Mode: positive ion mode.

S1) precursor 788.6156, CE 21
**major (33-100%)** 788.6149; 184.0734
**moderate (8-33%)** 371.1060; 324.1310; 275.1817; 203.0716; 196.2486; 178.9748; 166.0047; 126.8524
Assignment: Lipid: PC 36:1 (C44H86NO8P, [M+H]+). Retention 1399 s.
Fragment ions: 178.9748 = C4H4O6P+; 184.0734 = C5H15NO4P+; 788.6149 = C44H87NO8P+ precursor

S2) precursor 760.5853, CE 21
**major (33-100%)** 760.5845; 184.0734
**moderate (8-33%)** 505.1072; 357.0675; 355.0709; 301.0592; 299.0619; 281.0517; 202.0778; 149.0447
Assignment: Likely formula C42H82NO8P ([M+H]+, ion C42H83NO8P+). Confidence 0.92. Retention 1428 s.
Fragment ions: 149.0447 = C5H9O5+; 184.0734 = C5H15NO4P+; 760.5845 = C42H83NO8P+ precursor

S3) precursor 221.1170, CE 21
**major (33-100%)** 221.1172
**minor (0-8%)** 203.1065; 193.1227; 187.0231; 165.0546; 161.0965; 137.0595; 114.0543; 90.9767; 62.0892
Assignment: The ion is C13H17O3+. Confidence 0.95. Retention 1595 s.
Fragment ions: 137.0595 = C8H9O2+ loss of C5H8O; 161.0965 = C11H13O+ loss of C2H4O2; 165.0546 = C9H9O3+ loss of C4H8; 193.1227 = C12H17O2+ loss of CO; 203.1065 = C13H15O2+ loss of H2O; 221.1172 = C13H17O3+ precursor

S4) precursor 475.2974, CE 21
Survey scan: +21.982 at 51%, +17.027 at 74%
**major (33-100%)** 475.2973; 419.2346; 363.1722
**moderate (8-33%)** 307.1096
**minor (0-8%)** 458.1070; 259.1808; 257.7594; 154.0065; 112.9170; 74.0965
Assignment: Likely formula C28H43O4P ([M+H]+, ion C28H44O4P+). Likely class: Organic phosphoric acids and derivatives. Confidence 0.95. Retention 1604 s.
Fragment ions: 307.1096 = C16H20O4P+ loss of C12H24; 363.1722 = C20H28O4P+ loss of C8H16; 419.2346 = C24H36O4P+ loss of C4H8; 475.2973 = C28H44O4P+ precursor
Structure candidates for C28H43O4P [M+H]+, most likely first: bis(2,4-ditert-butylphenyl) hydrogen phosphate, CC(C)(C)c1ccc(OP(=O)(O)Oc2ccc(C(C)(C)C)cc2C(C)(C)C)c(C(C)(C)C)c1 (0.54); other (0.46)

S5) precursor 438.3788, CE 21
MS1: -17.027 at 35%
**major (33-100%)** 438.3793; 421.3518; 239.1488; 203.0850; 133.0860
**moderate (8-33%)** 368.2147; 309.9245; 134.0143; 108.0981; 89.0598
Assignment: Likely formula C23H48O6 ([M+NH4]+, ion C23H52NO6+). Confidence 0.95. Retention 1605 s.
Fragment ions: 239.1488 = C10H23O6+ loss of C13H29N; 421.3518 = C23H49O6+ loss of NH3; 438.3793 = C23H52NO6+ precursor
Structure candidates for C23H48O6 [M+NH4]+, most likely first: 2-[2-[2-[2-(2-tridecoxyethoxy)ethoxy]ethoxy]ethoxy]ethanol, CCCCCCCCCCCCCOCCOCCOCCOCCOCCO (0.21); other (0.79)

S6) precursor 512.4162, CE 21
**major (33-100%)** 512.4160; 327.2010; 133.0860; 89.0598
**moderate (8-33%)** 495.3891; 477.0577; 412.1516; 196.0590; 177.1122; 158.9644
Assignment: Likely formula C26H54O8 ([M+NH4]+, ion C26H58NO8+). Likely class: Organooxygen compounds. Confidence 0.92. Retention 1606 s.
Fragment ions: 89.0598 = C4H9O2+; 133.0860 = C6H13O3+; 177.1122 = C8H17O4+; 327.2010 = C14H31O8+ loss of C12H27N; 495.3891 = C26H55O8+ loss of NH3; 512.4160 = C26H58NO8+ precursor
Structure candidates for C26H54O8 [M+NH4]+, most likely first: Dodecylheptaglycol, CCCCCCCCCCCCOCCOCCOCCOCCOCCOCCOCCO (0.18); CCCCCCCCCCC(C)OCCOCCOCCOCCOCCOCCOCCO (in silico) (0.07); CCCCCCCC(CCCC)OCCOCCOCCOCCOCCOCCOCCO (0.06); other (0.69)

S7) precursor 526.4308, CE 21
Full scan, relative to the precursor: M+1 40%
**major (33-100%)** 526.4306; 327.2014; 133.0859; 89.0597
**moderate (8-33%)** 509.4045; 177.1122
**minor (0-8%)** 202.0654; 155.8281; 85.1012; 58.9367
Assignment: Likely formula C27H56O8 ([M+NH4]+, ion C27H60NO8+). Confidence 0.95. Retention 1607 s.
Fragment ions: 85.1012 = C6H13+; 327.2014 = C14H31O8+ loss of C13H29N; 509.4045 = C27H57O8+ loss of NH3; 526.4306 = C27H60NO8+ precursor
Structure candidates for C27H56O8 [M+NH4]+, most likely first: CCCCCCCCCCCCCOCCOCCOCCOCCOCCOCCOCCO (0.19); CCCCCCCCCCCC(C)OCCOCCOCCOCCOCCOCCOCCO (in silico) (0.10); other (0.71)

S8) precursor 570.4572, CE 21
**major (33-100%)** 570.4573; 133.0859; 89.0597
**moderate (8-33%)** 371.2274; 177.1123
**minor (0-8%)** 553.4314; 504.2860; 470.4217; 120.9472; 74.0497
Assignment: Likely formula C29H60O9 ([M+NH4]+, ion C29H64NO9+). Likely class: Organooxygen compounds. Confidence 0.92. Retention 1609 s.
Fragment ions: 89.0597 = C4H9O2+; 133.0859 = C6H13O3+; 177.1123 = C8H17O4+; 371.2274 = C16H35O9+ loss of C13H29N; 553.4314 = C29H61O9+ loss of NH3; 570.4573 = C29H64NO9+ precursor
Structure candidates for C29H60O9 [M+NH4]+, most likely first: CCCCCCCCCCCC(C)OCCOCCOCCOCCOCCOCCOCCOCCO (0.26); CCCCCCCCCCCCCOCCOCCOCCOCCOCCOCCOCCOCCO (0.14); CCCCCCCCCCC(CC)OCCOCCOCCOCCOCCOCCOCCOCCO (in silico) (0.04); CCCCCCC(CCCCCC)OCCOCCOCCOCCOCCOCCOCCOCCO (in silico) (0.03); other (0.53)

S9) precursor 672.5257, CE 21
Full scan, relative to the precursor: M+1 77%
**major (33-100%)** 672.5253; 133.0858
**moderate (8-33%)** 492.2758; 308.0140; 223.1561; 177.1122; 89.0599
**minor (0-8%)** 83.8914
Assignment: The ion is C34H74NO11+. Likely class: Organooxygen compounds. Confidence 0.99. Retention 1609 s.
Fragment ions: 89.0599 = C4H9O2+; 133.0858 = C6H13O3+; 177.1122 = C8H17O4+; 223.1561 = C13H21NO2+•; 672.5253 = C34H74NO11+ precursor

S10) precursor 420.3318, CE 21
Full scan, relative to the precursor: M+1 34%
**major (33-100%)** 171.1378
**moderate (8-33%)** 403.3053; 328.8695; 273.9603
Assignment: The ion is C22H46NO6+. Confidence 0.97. Retention 1614 s.
Fragment ions: 171.1378 = C10H19O2+; 403.3053 = C22H43O6+ loss of NH3

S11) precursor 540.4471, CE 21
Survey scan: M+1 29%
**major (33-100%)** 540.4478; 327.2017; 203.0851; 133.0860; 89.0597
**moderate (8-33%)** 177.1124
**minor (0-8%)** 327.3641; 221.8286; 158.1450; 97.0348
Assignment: Likely formula C28H58O8 ([M+NH4]+, ion C28H62NO8+). Likely class: Organooxygen compounds. Confidence 0.95. Retention 1618 s.
Fragment ions: 327.2017 = C14H31O8+; 540.4478 = C28H62NO8+ precursor
Structure candidates for C28H58O8 [M+NH4]+, most likely first: CCCCCCCCCCCCCCOCCOCCOCCOCCOCCOCCOCCO (0.50); other (0.50)

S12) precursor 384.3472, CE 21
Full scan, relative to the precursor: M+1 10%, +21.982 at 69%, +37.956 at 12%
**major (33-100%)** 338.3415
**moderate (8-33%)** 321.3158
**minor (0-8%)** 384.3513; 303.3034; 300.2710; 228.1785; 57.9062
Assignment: The ion is C23H46NO3+. Likely class: Fatty Acyls. Confidence 1.00. Retention 1625 s.
Fragment ions: 321.3158 = C22H41O+ loss of CH5NO2; 338.3415 = C22H44NO+ loss of CH2O2; 384.3513 = C23H46NO3+ precursor

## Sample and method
Organism: Homo sapiens; human cytomegalovirus
MS platform: Thermo Orbitrap Exploris 240
Run details: method: positive mode, reversed phase C18; strain: primary human foreskin fibroblasts (HFF); material: cultured primary fibroblast cells; treatment: HCMV infection with vehicle (water); time: 72 hours post infection; sample source: Primary human fibroblast cells (HFF)
Title: Measuring PC lipids in HCMV infected fibroblasts treated with phosphonoacetic acid (PAA).
Repository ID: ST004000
